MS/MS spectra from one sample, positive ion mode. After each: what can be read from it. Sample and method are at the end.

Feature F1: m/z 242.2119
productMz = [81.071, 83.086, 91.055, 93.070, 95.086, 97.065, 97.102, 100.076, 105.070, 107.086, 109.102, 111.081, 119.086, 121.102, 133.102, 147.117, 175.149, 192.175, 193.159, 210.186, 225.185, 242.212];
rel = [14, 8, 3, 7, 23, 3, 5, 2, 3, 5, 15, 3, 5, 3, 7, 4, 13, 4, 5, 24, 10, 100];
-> Ion formula C14H28NO2+; adduct and structure open. tR 7.8 min.
Annotated peaks: 81.071 = C6H9+ | 83.086 = C6H11+ | 91.055 = C7H7+ | 93.070 = C7H9+ | 95.086 = C7H11+ | 97.065 = C6H9O+ | 97.102 = C7H13+ | 100.076 = C5H10NO+ | 105.070 = C8H9+ | 107.086 = C8H11+ | 109.102 = C8H13+ | 111.081 = C7H11O+ | 119.086 = C9H11+ | 121.102 = C9H13+ | 133.102 = C10H13+ | 147.117 = C11H15+ loss of C3H13NO2 | 175.149 = C13H19+ loss of CH9NO2 | 192.175 = C13H22N+ loss of CH6O2 | 193.159 = C13H21O+ loss of CH7NO | 210.186 = C13H24NO+ loss of CH4O | 225.185 = C14H25O2+ loss of NH3 | 242.212 = precursor

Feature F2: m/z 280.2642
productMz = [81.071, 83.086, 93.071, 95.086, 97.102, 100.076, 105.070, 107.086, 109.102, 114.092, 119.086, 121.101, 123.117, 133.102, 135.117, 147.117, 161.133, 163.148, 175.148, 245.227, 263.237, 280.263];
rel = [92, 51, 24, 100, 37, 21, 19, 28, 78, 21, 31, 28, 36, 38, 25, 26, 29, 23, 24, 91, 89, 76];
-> Ion formula C18H34NO+; adduct and structure open. Likely class: Fatty Acyls. tR 9.5 min.
Annotated peaks: 81.071 = C6H9+ | 83.086 = C6H11+ | 93.071 = C7H9+ | 95.086 = C7H11+ | 97.102 = C7H13+ | 100.076 = C5H10NO+ | 105.070 = C8H9+ | 107.086 = C8H11+ | 109.102 = C8H13+ | 114.092 = C6H12NO+ | 119.086 = C9H11+ | 121.101 = C9H13+ | 123.117 = C9H15+ | 133.102 = C10H13+ | 135.117 = C10H15+ | 147.117 = C11H15+ | 163.148 = C12H19+ | 245.227 = C18H29+ loss of H2O + NH3 | 263.237 = C18H31O+ loss of NH3 | 280.263 = precursor

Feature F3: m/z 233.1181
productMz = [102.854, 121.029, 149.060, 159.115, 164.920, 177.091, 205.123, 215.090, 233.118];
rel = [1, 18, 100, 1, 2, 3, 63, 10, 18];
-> Ion formula C14H17O3+; adduct and structure open. tR 6.7 min.
Annotated peaks: 121.029 = C7H5O2+ | 149.060 = C9H9O2+ loss of C5H8O | 205.123 = C13H17O2+ loss of CO | 233.118 = precursor

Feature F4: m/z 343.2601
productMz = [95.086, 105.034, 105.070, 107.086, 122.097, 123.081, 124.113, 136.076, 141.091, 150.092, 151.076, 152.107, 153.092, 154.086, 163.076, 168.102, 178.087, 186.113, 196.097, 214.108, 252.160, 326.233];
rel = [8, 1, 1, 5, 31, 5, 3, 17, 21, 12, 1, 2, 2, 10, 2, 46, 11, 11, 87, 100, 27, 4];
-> C18H35N2O4+; most likely C18H31NO4 as [M+NH4]+. No structure assigned. tR 9.6 min.
Annotated peaks: 95.086 = C7H11+ | 107.086 = C8H11+ | 122.097 = C8H12N+ | 123.081 = C8H11O+ | 136.076 = C8H10NO+ | 141.091 = C8H13O2+ | 150.092 = C9H12NO+ | 154.086 = C8H12NO2+ | 168.102 = C9H14NO2+ | 178.087 = C10H12NO2+ | 186.113 = C9H16NO3+ | 214.108 = C10H16NO4+

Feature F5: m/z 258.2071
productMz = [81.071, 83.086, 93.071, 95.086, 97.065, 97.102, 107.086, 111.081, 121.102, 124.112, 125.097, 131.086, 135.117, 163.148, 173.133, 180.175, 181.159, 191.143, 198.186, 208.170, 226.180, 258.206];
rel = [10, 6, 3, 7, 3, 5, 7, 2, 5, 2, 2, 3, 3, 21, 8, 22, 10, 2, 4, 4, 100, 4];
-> C14H28NO3+; most likely C14H27NO3 as [M+H]+. No structure assigned. Likely class: Fatty Acyls. tR 7.6 min.
Annotated peaks: 81.071 = C6H9+ | 83.086 = C6H11+ | 95.086 = C7H11+ | 97.102 = C7H13+ | 107.086 = C8H11+ | 121.102 = C9H13+ | 163.148 = C12H19+ loss of C2H9NO3 | 173.133 = C13H17+ loss of CH11NO3 | 180.175 = C12H22N+ loss of C2H6O3 | 181.159 = C12H21O+ loss of C2H7NO2 | 198.186 = C12H24NO+ loss of C2H4O2 | 208.170 = C13H22NO+ loss of CH6O2 | 226.180 = C13H24NO2+ loss of CH4O | 258.206 = precursor
Possible structures for C14H27NO3 [M+H]+ (probability): COC(=O)CCCCCCCCCCCC(N)=O (in silico), p=0.09 | 14-amino-14-oxotetradecanoic acid, NC(=O)CCCCCCCCCCCCC(=O)O (in silico), p=0.03 | other, p=0.88

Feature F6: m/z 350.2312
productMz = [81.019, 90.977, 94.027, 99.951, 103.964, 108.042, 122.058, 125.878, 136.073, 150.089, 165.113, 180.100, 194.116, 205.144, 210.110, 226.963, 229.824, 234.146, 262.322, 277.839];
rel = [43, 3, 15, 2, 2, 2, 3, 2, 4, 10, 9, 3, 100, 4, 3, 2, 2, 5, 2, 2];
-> C18H33NNaO4+; most likely C18H33NO4 as [M+Na]+. No structure assigned. tR 9.5 min.
Annotated peaks: 81.019 = CH5O4+ | 94.027 = C3H5NNaO+ | 150.089 = C7H13NNaO+ | 165.113 = C7H17O4+ | 194.116 = C9H17NNaO2+ | 205.144 = C10H21O4+
Possible structures for C18H33NO4 [M+Na]+ (probability): 9-hydroxy-10-nitrooctadec-12-enal, CCCCCC=CCC(C(O)CCCCCCCC=O)[N+](=O)[O-], p=0.11 | 10-hydroxy-9-nitrooctadec-12-enal, CCCCCC=CCC(O)C(CCCCCCCC=O)[N+](=O)[O-], p=0.06 | other, p=0.83

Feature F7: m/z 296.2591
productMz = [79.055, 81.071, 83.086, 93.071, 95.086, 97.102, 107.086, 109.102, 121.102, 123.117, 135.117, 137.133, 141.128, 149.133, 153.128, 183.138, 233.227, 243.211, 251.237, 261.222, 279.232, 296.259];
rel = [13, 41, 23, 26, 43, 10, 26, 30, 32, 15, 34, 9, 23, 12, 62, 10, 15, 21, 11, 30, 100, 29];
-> Ion formula C18H34NO2+; adduct and structure open. tR 9.3 min.
Annotated peaks: 79.055 = C6H7+ | 81.071 = C6H9+ | 83.086 = C6H11+ | 93.071 = C7H9+ | 95.086 = C7H11+ | 97.102 = C7H13+ | 107.086 = C8H11+ | 109.102 = C8H13+ | 121.102 = C9H13+ | 123.117 = C9H15+ | 135.117 = C10H15+ | 137.133 = C10H17+ | 141.128 = C9H17O+ | 149.133 = C11H17+ | 153.128 = C10H17O+ | 183.138 = C11H19O2+ | 233.227 = C17H29+ loss of CH5NO2 | 243.211 = C18H27+ loss of 2 H2O + NH3 | 251.237 = C17H31O+ loss of CH3NO | 261.222 = C18H29O+ loss of H2O + NH3 | 279.232 = C18H31O2+ loss of NH3 | 296.259 = precursor

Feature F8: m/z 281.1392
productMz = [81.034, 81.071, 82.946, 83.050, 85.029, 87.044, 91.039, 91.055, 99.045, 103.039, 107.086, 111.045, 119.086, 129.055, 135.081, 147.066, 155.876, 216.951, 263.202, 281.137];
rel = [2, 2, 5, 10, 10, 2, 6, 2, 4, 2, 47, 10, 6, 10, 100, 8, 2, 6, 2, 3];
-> Ion formula C15H21O5+; adduct and structure open. tR 8.3 min.
Annotated peaks: 83.050 = C5H7O+ | 85.029 = C4H5O2+ | 91.039 = C3H7O3+ | 99.045 = C5H7O2+ | 107.086 = C8H11+ | 111.045 = C6H7O2+ | 119.086 = C9H11+ | 129.055 = C6H9O3+ | 135.081 = C9H11O+ | 147.066 = C6H11O4+ | 281.137 = precursor
Possible structures for C15H22O6 [M+H-H2O]+ (probability): Cc1ccc(C2OC(CO)C(O)C(C(O)CO)O2)cc1C, p=0.09 | Cc1ccc(C2OCC(O)C(C(O)C(O)CO)O2)c(C)c1, p=0.05 | other, p=0.86

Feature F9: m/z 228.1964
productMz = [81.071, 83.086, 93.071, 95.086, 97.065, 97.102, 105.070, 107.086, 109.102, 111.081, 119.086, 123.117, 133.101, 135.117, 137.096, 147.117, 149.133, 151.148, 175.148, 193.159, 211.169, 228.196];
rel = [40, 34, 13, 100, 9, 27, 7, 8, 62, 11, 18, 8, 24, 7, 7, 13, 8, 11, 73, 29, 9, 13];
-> Ion formula C13H26NO2+; adduct and structure open. Likely class: Fatty Acyls. tR 7.8 min.
Annotated peaks: 81.071 = C6H9+ | 83.086 = C6H11+ | 93.071 = C7H9+ | 95.086 = C7H11+ | 97.065 = C6H9O+ | 97.102 = C7H13+ | 105.070 = C8H9+ | 107.086 = C8H11+ | 109.102 = C8H13+ | 111.081 = C7H11O+ | 119.086 = C9H11+ | 123.117 = C9H15+ | 133.101 = C10H13+ loss of C3H13NO2 | 135.117 = C10H15+ loss of C3H11NO2 | 147.117 = C11H15+ loss of C2H11NO2 | 149.133 = C11H17+ loss of C2H9NO2 | 151.148 = C11H19+ loss of C2H7NO2 | 175.148 = C13H19+ loss of 2 H2O + NH3 | 193.159 = C13H21O+ loss of H2O + NH3 | 211.169 = C13H23O2+ loss of NH3 | 228.196 = precursor

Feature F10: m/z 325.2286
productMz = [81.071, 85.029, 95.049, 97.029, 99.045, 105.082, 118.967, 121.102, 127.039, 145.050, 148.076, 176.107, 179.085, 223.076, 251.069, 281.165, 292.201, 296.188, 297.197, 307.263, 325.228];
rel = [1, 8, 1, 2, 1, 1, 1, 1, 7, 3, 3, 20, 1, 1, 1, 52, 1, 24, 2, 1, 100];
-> Ion formula C21H29N2O+; adduct and structure open. Likely class: Benzene and substituted derivatives. tR 9.3 min.
Annotated peaks: 148.076 = C9H10NO+ | 176.107 = C11H14NO+ | 281.165 = C18H21N2O+ loss of C3H8 | 296.188 = C19H24N2O+• | 325.228 = precursor

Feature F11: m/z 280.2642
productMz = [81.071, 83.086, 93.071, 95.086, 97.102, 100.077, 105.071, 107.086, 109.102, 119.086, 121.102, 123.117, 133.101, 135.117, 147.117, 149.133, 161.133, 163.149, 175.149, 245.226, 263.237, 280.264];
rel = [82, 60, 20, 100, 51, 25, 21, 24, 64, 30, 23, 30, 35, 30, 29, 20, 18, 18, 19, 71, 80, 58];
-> Ion formula C18H34NO+; adduct and structure open. tR 9.0 min.
Annotated peaks: 81.071 = C6H9+ | 83.086 = C6H11+ | 93.071 = C7H9+ | 95.086 = C7H11+ | 97.102 = C7H13+ | 100.077 = C5H10NO+ | 105.071 = C8H9+ | 107.086 = C8H11+ | 109.102 = C8H13+ | 119.086 = C9H11+ | 121.102 = C9H13+ | 123.117 = C9H15+ | 133.101 = C10H13+ | 135.117 = C10H15+ | 147.117 = C11H15+ | 149.133 = C11H17+ | 163.149 = C12H19+ | 245.226 = C18H29+ loss of H2O + NH3 | 263.237 = C18H31O+ loss of NH3 | 280.264 = precursor

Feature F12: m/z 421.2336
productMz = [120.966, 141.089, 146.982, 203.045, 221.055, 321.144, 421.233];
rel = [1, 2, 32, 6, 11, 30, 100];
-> C18H39NaO7P+; most likely C18H39O7P as [M+Na]+. No structure assigned. Likely class: Organic phosphoric acids and derivatives. tR 9.4 min.
Annotated peaks: 141.089 = C6H14NaO2+ | 146.982 = C2H5NaO4P+ | 203.045 = C6H13NaO4P+ | 221.055 = C6H15NaO5P+ | 321.144 = C12H27NaO6P+ | 421.233 = precursor
Possible structures for C18H39O7P [M+Na]+ (probability): Tri(butoxyethyl)phosphate, CCCCOCCOP(=O)(OCCOCCCC)OCCOCCCC, p=0.17 | other, p=0.83

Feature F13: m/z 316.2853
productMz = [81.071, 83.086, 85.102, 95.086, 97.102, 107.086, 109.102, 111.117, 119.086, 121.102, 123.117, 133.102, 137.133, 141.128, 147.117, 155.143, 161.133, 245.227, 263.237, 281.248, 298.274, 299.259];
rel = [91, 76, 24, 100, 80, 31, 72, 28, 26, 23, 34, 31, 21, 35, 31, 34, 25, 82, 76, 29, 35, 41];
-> Ion formula C18H38NO3+; adduct and structure open. tR 8.1 min.
Annotated peaks: 81.071 = C6H9+ | 83.086 = C6H11+ | 85.102 = C6H13+ | 95.086 = C7H11+ | 97.102 = C7H13+ | 107.086 = C8H11+ | 109.102 = C8H13+ | 111.117 = C8H15+ | 119.086 = C9H11+ | 121.102 = C9H13+ | 123.117 = C9H15+ | 133.102 = C10H13+ | 137.133 = C10H17+ | 141.128 = C9H17O+ | 147.117 = C11H15+ | 155.143 = C10H19O+ | 161.133 = C12H17+ | 245.227 = C18H29+ loss of H9NO3 | 263.237 = C18H31O+ loss of 2 H2O + NH3 | 281.248 = C18H33O2+ loss of H2O + NH3 | 299.259 = C18H35O3+ loss of NH3

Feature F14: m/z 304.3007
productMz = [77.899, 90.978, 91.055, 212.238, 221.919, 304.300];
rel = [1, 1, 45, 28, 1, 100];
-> Benzododecinium, CCCCCCCCCCCC[N+](C)(C)Cc1ccccc1 or a close isomer (C21H38N, [M]+). Likely class: Benzene and substituted derivatives. tR 9.1 min.
Annotated peaks: 91.055 = C7H7+ | 212.238 = C14H30N+ loss of C7H8 | 304.300 = precursor
Possible structures for C21H38N [M]+ (probability): Benzododecinium, CCCCCCCCCCCC[N+](C)(C)Cc1ccccc1, p=0.97 | other, p=0.03

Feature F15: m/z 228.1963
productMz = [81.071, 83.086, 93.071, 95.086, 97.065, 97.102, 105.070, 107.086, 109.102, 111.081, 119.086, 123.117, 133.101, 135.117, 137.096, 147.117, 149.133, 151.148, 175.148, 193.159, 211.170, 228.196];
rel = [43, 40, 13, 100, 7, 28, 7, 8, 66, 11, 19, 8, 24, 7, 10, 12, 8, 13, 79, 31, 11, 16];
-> Ion formula C13H26NO2+; adduct and structure open. Likely class: Fatty Acyls. tR 6.8 min.
Annotated peaks: 81.071 = C6H9+ | 83.086 = C6H11+ | 93.071 = C7H9+ | 95.086 = C7H11+ | 97.065 = C6H9O+ | 97.102 = C7H13+ | 105.070 = C8H9+ | 107.086 = C8H11+ | 109.102 = C8H13+ | 111.081 = C7H11O+ | 119.086 = C9H11+ | 123.117 = C9H15+ | 133.101 = C10H13+ loss of C3H13NO2 | 135.117 = C10H15+ loss of C3H11NO2 | 147.117 = C11H15+ loss of C2H11NO2 | 149.133 = C11H17+ loss of C2H9NO2 | 151.148 = C11H19+ loss of C2H7NO2 | 175.148 = C13H19+ loss of 2 H2O + NH3 | 193.159 = C13H21O+ loss of H2O + NH3 | 211.170 = C13H23O2+ loss of NH3 | 228.196 = precursor

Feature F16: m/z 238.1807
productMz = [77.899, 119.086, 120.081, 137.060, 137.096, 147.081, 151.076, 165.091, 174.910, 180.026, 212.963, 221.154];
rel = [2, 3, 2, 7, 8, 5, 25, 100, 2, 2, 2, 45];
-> Ion formula C14H24NO2+; adduct and structure open. tR 9.1 min.
Annotated peaks: 137.060 = C8H9O2+ | 137.096 = C9H13O+ | 151.076 = C9H11O2+ loss of C5H13N | 165.091 = C10H13O2+ loss of C4H11N | 221.154 = C14H21O2+ loss of NH3

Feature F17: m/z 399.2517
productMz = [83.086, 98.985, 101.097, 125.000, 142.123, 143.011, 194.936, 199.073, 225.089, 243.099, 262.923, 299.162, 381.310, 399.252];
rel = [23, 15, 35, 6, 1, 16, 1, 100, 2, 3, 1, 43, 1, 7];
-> Putatively Tri(butoxyethyl)phosphate (C18H39O7P, [M+H]+): CCCCOCCOP(=O)(OCCOCCCC)OCCOCCCC. Compound class: Organic acids and derivatives / Organic phosphoric acids and derivatives. tR 9.4 min.
Annotated peaks: 83.086 = C6H11+ | 98.985 = H4O4P+ | 101.097 = C6H13O+ from *CCOCCCC | 125.000 = C2H6O4P+ | 143.011 = C2H8O5P+ | 199.073 = C6H16O5P+ | 225.089 = C8H18O5P+ | 243.099 = C8H20O6P+ | 299.162 = C12H28O6P+ from *OP(=O)(OCCOCCCC)OCCOCCCC | 399.252 = precursor

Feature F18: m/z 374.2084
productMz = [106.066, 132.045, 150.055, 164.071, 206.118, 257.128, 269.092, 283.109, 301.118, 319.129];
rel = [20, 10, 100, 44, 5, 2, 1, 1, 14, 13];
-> C20H28N3O4+; most likely C20H24N2O4 as [M+NH4]+. No structure assigned. Likely class: Benzene and substituted derivatives. tR 9.0 min.
Annotated peaks: 106.066 = C7H8N+ | 132.045 = C8H6NO+ | 150.055 = C8H8NO2+ | 164.071 = C9H10NO2+ | 206.118 = C12H16NO2+ | 301.118 = C16H17N2O4+ loss of C4H11N
Possible structures for C20H24N2O4 [M+NH4]+ (probability): COC(=O)Nc1ccc(Cc2ccc(NC(=O)OC(C)(C)C)cc2)cc1 (in silico), p=0.10 | CCCCOC(=O)Nc1ccc(Cc2ccc(NC(=O)OC)cc2)cc1, p=0.05 | other, p=0.85

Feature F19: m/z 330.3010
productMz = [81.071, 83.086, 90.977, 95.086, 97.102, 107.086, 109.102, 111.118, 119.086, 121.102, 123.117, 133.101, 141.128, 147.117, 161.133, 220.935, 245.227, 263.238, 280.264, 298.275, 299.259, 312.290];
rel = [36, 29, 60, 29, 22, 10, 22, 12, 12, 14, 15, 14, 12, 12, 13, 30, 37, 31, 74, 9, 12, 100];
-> Ion formula C19H40NO3+; adduct and structure open. Likely class: Fatty Acyls. tR 9.0 min.
Annotated peaks: 81.071 = C6H9+ | 83.086 = C6H11+ | 95.086 = C7H11+ | 97.102 = C7H13+ | 107.086 = C8H11+ | 109.102 = C8H13+ | 111.118 = C8H15+ | 119.086 = C9H11+ | 121.102 = C9H13+ | 123.117 = C9H15+ | 133.101 = C10H13+ | 141.128 = C9H17O+ | 147.117 = C11H15+ | 161.133 = C12H17+ | 245.227 = C18H29+ loss of CH11NO3 | 263.238 = C18H31O+ loss of CH9NO2 | 280.264 = C18H34NO+ loss of CH6O2 | 298.275 = C18H36NO2+ loss of CH4O | 299.259 = C18H35O3+ loss of CH5N | 312.290 = C19H38NO2+ loss of H2O

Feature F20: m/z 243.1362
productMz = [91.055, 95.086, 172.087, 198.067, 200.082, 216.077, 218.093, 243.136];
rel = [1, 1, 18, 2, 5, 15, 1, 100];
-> Ion formula C14H20NaO2+; adduct and structure open. This ion alone may not settle the call. tR 9.1 min.
Annotated peaks: 91.055 = C7H7+ | 95.086 = C7H11+ | 172.087 = C10H13NaO+• | 200.082 = C11H13NaO2+• | 243.136 = precursor

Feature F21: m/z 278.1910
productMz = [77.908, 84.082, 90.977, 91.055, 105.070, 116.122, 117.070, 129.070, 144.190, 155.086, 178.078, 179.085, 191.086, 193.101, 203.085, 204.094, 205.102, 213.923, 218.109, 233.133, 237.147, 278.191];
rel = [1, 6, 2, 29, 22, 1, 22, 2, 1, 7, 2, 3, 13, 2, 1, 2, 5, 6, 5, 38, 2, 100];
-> Ion formula C20H24N+; adduct and structure open. Likely class: Dibenzocycloheptenes. tR 6.3 min.
Annotated peaks: 84.082 = C5H10N+ | 91.055 = C7H7+ | 105.070 = C8H9+ | 117.070 = C9H9+ | 129.070 = C10H9+ | 155.086 = C12H11+ | 179.085 = C14H11+ loss of C6H13N | 191.086 = C15H11+ loss of C5H13N | 205.102 = C16H13+ loss of C4H11N | 233.133 = C18H17+ loss of C2H7N | 278.191 = precursor

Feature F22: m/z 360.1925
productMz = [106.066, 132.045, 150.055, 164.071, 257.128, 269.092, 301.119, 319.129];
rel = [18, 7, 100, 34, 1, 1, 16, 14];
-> C19H26N3O4+; most likely C19H22N2O4 as [M+NH4]+. No structure assigned. Likely class: Benzene and substituted derivatives. tR 8.4 min.
Annotated peaks: 106.066 = C7H8N+ | 132.045 = C8H6NO+ | 150.055 = C8H8NO2+ | 164.071 = C9H10NO2+ | 301.119 = C16H17N2O4+ loss of C3H9N
Possible structures for C19H22N2O4 [M+NH4]+ (probability): COC(=O)Nc1ccc(Cc2ccc(NC(=O)OC(C)C)cc2)cc1 (in silico), p=0.21 | CCCOC(=O)Nc1ccc(Cc2ccc(NC(=O)OC)cc2)cc1, p=0.05 | other, p=0.74

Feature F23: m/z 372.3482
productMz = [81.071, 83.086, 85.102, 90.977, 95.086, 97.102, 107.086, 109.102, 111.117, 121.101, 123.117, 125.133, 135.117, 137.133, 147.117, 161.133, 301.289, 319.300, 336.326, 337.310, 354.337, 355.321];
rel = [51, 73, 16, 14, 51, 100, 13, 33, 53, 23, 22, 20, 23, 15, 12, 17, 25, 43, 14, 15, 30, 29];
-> Ion formula C22H46NO3+; adduct and structure open. tR 9.5 min.
Annotated peaks: 81.071 = C6H9+ | 83.086 = C6H11+ | 85.102 = C6H13+ | 95.086 = C7H11+ | 97.102 = C7H13+ | 107.086 = C8H11+ | 109.102 = C8H13+ | 111.117 = C8H15+ | 121.101 = C9H13+ | 123.117 = C9H15+ | 125.133 = C9H17+ | 135.117 = C10H15+ | 137.133 = C10H17+ | 147.117 = C11H15+ | 161.133 = C12H17+ | 301.289 = C22H37+ loss of H9NO3 | 319.300 = C22H39O+ loss of 2 H2O + NH3 | 336.326 = C22H42NO+ loss of 2 H2O | 337.310 = C22H41O2+ loss of H2O + NH3 | 354.337 = C22H44NO2+ loss of H2O | 355.321 = C22H43O3+ loss of NH3

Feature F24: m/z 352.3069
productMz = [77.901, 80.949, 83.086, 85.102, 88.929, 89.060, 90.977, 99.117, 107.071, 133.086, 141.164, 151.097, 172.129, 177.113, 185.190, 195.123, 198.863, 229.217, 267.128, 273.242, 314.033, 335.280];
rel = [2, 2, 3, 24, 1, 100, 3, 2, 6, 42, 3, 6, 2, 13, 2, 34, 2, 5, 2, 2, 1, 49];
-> C18H42NO5+; most likely C18H38O5 as [M+NH4]+. No structure assigned. Likely class: Organooxygen compounds. tR 9.2 min.
Annotated peaks: 85.102 = C6H13+ | 107.071 = C4H11O3+ | 151.097 = C6H15O4+ | 195.123 = C8H19O5+ | 335.280 = C18H39O5+ loss of NH3
Possible structures for C18H38O5 [M+NH4]+ (probability): 2-[2-[2-(2-decoxyethoxy)ethoxy]ethoxy]ethanol, CCCCCCCCCCOCCOCCOCCOCCO, p=0.37 | 2-[2-[2-[2-(8-methylnonoxy)ethoxy]ethoxy]ethoxy]ethanol, CC(C)CCCCCCCOCCOCCOCCOCCO, p=0.05 | other, p=0.58

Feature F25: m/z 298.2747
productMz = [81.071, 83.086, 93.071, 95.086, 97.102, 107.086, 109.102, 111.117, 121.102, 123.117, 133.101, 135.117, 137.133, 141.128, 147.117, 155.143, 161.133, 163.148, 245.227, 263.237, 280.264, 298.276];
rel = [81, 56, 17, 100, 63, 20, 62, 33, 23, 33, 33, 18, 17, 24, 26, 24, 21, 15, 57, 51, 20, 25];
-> Ion formula C18H36NO2+; adduct and structure open. Likely class: Fatty Acyls. tR 9.5 min.
Annotated peaks: 81.071 = C6H9+ | 83.086 = C6H11+ | 93.071 = C7H9+ | 95.086 = C7H11+ | 97.102 = C7H13+ | 107.086 = C8H11+ | 109.102 = C8H13+ | 111.117 = C8H15+ | 121.102 = C9H13+ | 123.117 = C9H15+ | 133.101 = C10H13+ | 135.117 = C10H15+ | 137.133 = C10H17+ | 141.128 = C9H17O+ | 147.117 = C11H15+ | 155.143 = C10H19O+ | 161.133 = C12H17+ | 163.148 = C12H19+ | 245.227 = C18H29+ loss of 2 H2O + NH3 | 280.264 = C18H34NO+ loss of H2O | 298.276 = precursor

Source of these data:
Source: Mus musculus
Mass spectrometer: Q Exactive
Preparation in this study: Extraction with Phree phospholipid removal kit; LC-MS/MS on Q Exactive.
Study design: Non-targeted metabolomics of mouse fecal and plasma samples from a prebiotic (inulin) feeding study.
Sample metadata: treatment: inulin prebiotic; material: plasma; extract: Phree phospholipid removal kit
Data set: Plasma and Fecal Samples
Accession: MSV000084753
